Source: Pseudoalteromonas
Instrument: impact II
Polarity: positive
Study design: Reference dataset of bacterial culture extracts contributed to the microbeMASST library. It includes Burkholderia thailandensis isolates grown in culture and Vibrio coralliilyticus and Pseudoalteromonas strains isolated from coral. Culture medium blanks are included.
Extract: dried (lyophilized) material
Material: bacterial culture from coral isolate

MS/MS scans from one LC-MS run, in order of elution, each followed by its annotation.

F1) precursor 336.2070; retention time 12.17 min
336.2066/999 <C21H26N3O+ (precursor)>, 292.1441/451 <C18H18N3O+ (C3H8 lost)>, 252.1130/344 <C15H14N3O+ (C6H12 lost)>, 161.1196/111 <C11H15N+•>, 293.1491/93, 253.1190/65, 306.1605/61 <C19H20N3O+ (C2H6 lost)>, 174.1282/61 <C12H16N+>, 276.1495/58 <C18H18N3+ (C3H8O lost)>, 321.1845/57 <C20H23N3O+•>
-> The ion is C21H26N3O+. Class: Pyrroles. Estimated probability 1.00.

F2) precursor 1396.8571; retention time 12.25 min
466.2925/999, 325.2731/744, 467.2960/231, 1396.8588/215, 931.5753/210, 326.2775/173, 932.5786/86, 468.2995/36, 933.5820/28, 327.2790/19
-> Unassigned.

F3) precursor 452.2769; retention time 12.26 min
313.2733/999 <C19H37O3+>, 311.2576/411 <C19H35O3+>, 452.2769/149 <C21H43NO7P+ (precursor)>, 450.3101/101, 314.2767/78, 312.2600/70, 95.0852/70 <C7H11+>, 434.2661/60 <C21H41NO6P+ (H2O lost)>, 280.2640/59 <C18H34NO+>, 97.1013/54 <C7H13+>
-> [M+H]+ of LPE 16:1, C21H42NO7P (rule-based lipid annotation).

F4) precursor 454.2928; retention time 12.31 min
313.2735/999 <C19H37O3+>, 314.2772/195, 95.0856/102 <C7H11+>, 311.2585/72 <C19H35O3+>, 85.1012/71 <C6H13+>, 109.1011/59 <C8H13+>, 83.0856/57 <C6H11+>, 81.0704/53 <C6H9+>, 71.0858/48 <C5H11+>, 282.2797/42 <C18H36NO+>
-> lysophosphatidylethanolamine; LPE 16:0; C21H44NO7P; [M+H]+.

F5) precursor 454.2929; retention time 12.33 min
313.2729/999 <C19H37O3+>, 314.2768/195, 95.0856/105 <C7H11+>, 85.1008/76 <C6H13+>, 109.1015/56 <C8H13+>, 81.0699/53 <C6H9+>, 311.2578/52 <C19H35O3+>, 83.0854/49 <C6H11+>, 282.2795/47 <C18H36NO+>, 71.0853/37
-> lysophosphatidylethanolamine; LPE 16:0; C21H44NO7P; [M+H]+.

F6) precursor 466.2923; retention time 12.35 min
325.2731/999 <C20H37O3+>, 466.2920/397 <C22H45NO7P+ (precursor)>, 326.2766/192, 448.2812/159 <C22H43NO6P+ (H2O lost)>, 294.2787/137 <C19H36NO+>, 95.0853/67 <C7H11+>, 83.0854/64 <C6H11+>, 405.2389/55 <C20H38O6P+ (C2H7NO lost)>, 81.0697/49 <C6H9+>, 97.1010/49 <C7H13+>
-> Level 3: LPE 17:1 | C22H44NO7P | [M+H]+.

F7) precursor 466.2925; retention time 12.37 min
325.2734/999 <C20H37O3+>, 466.2923/456 <C22H45NO7P+ (precursor)>, 326.2769/189, 448.2819/188 <C22H43NO6P+ (H2O lost)>, 294.2791/146 <C19H36NO+>, 95.0855/69 <C7H11+>, 405.2396/69 <C20H38O6P+ (C2H7NO lost)>, 83.0855/61 <C6H11+>, 97.1011/50 <C7H13+>, 98.9841/48 <H4O4P+>
-> Level 3: LPE 17:1 | C22H44NO7P | [M+H]+. Double-bond position and branching are not determined.

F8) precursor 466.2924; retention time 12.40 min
325.2736/999 <C20H37O3+>, 466.2928/470 <C22H45NO7P+ (precursor)>, 448.2821/196 <C22H43NO6P+ (H2O lost)>, 326.2770/189, 294.2790/149 <C19H36NO+>, 405.2398/70 <C20H38O6P+ (C2H7NO lost)>, 95.0854/63 <C7H11+>, 83.0856/61 <C6H11+>, 98.9841/50 <H4O4P+>, 81.0699/47 <C6H9+>
-> Lipid: LPE 17:1 (C22H44NO7P, [M+H]+).

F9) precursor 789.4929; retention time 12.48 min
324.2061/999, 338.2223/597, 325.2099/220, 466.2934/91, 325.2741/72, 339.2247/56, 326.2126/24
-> No confident match or formula.

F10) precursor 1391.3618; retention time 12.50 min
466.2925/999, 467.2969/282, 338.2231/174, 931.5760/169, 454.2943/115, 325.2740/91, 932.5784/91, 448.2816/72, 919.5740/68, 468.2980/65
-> No confident match or formula.

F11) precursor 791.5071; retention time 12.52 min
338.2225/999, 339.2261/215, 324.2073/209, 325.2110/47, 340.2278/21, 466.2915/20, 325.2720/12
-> No annotation.

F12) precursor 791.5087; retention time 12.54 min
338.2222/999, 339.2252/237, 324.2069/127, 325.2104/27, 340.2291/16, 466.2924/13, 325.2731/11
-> No confident match or formula.

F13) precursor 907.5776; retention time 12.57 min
454.2914/999, 313.2732/932 <C19H37O3+>, 907.5734/253 <C42H89N2O14P2+ (precursor)>, 455.2950/231, 314.2768/180, 338.2226/91, 436.2831/64, 216.0621/61 <C5H15NO6P+>, 282.2783/55 <C18H36NO+>, 393.2419/42
-> The ion is C42H89N2O14P2+. Class: Glycerophospholipids. Estimated probability 1.00.

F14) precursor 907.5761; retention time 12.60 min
454.2922/999 <C21H45NO7P+>, 313.2731/921 <C19H37O3+>, 455.2961/232, 314.2768/204, 907.5760/195 <C42H89N2O14P2+ (precursor)>, 338.2216/64, 393.2409/62, 436.2806/55 <C21H43NO6P+>, 282.2791/50 <C18H36NO+>, 216.0626/48 <C5H15NO6P+>
-> The ion is C42H89N2O14P2+. Estimated probability 1.00.

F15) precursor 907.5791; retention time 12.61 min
454.2921/999 <C21H45NO7P+>, 313.2733/804 <C19H37O3+>, 455.2957/232, 907.5765/196 <C42H89N2O14P2+ (precursor)>, 314.2771/158, 282.2786/64 <C18H36NO+>, 216.0626/51 <C5H15NO6P+>, 436.2805/50 <C21H43NO6P+>, 393.2401/38, 338.2238/32
-> The ion is C42H89N2O14P2+. Estimated probability 1.00.

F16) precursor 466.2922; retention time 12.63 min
325.2734/999 <C20H37O3+>, 466.2925/433 <C22H45NO7P+ (precursor)>, 326.2771/187, 448.2823/176 <C22H43NO6P+ (H2O lost)>, 294.2790/175 <C19H36NO+>, 95.0855/93 <C7H11+>, 83.0855/87 <C6H11+>, 405.2401/70 <C20H38O6P+ (C2H7NO lost)>, 81.0700/68 <C6H9+>, 97.1012/63 <C7H13+>
-> [M+H]+ of LPE 17:1, C22H44NO7P (rule-based lipid annotation). The chain is known only by its carbons and double bonds.

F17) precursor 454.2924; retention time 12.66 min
313.2735/999 <C19H37O3+>, 454.2926/336 <C21H45NO7P+ (precursor)>, 314.2768/179, 436.2823/167 <C21H43NO6P+ (H2O lost)>, 282.2793/147 <C18H36NO+>, 393.2397/81 <C19H38O6P+ (C2H7NO lost)>, 216.0632/50 <C5H15NO6P+>, 95.0856/47 <C7H11+>, 85.1013/44 <C6H13+>, 98.9842/41 <H4O4P+>
-> lysophosphatidylethanolamine; LPE 16:0; C21H44NO7P; [M+H]+. Branching and the place of the chain on the backbone are not determined.

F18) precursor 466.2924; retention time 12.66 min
325.2736/999 <C20H37O3+>, 466.2928/426 <C22H45NO7P+ (precursor)>, 448.2823/174 <C22H43NO6P+ (H2O lost)>, 326.2772/167, 294.2796/147 <C19H36NO+>, 95.0855/66 <C7H11+>, 405.2401/64 <C20H38O6P+ (C2H7NO lost)>, 83.0855/50 <C6H11+>, 216.0634/50 <C5H15NO6P+>, 81.0700/48 <C6H9+>
-> Lipid: LPE 17:1 (C22H44NO7P, [M+H]+). The chain is known only by its carbons and double bonds.

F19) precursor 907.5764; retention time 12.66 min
454.2926/999 <C21H45NO7P+>, 313.2734/766 <C19H37O3+>, 455.2958/223, 314.2769/149, 907.5774/146 <C42H89N2O14P2+ (precursor)>, 282.2789/55 <C18H36NO+>, 436.2831/54, 216.0630/49 <C5H15NO6P+>, 393.2404/47 <C19H38O6P+>, 456.2994/27
-> The ion is C42H89N2O14P2+. Class: Glycerophospholipids. Estimated probability 1.00.

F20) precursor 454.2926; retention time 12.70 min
313.2731/999 <C19H37O3+>, 454.2920/341 <C21H45NO7P+ (precursor)>, 314.2766/182, 436.2816/170 <C21H43NO6P+ (H2O lost)>, 282.2786/147 <C18H36NO+>, 393.2393/83 <C19H38O6P+ (C2H7NO lost)>, 216.0630/52 <C5H15NO6P+>, 95.0853/45 <C7H11+>, 85.1011/44 <C6H13+>, 98.9841/40 <H4O4P+>
-> lysophosphatidylethanolamine; LPE 16:0; C21H44NO7P; [M+H]+. Branching and the place of the chain on the backbone are not determined.
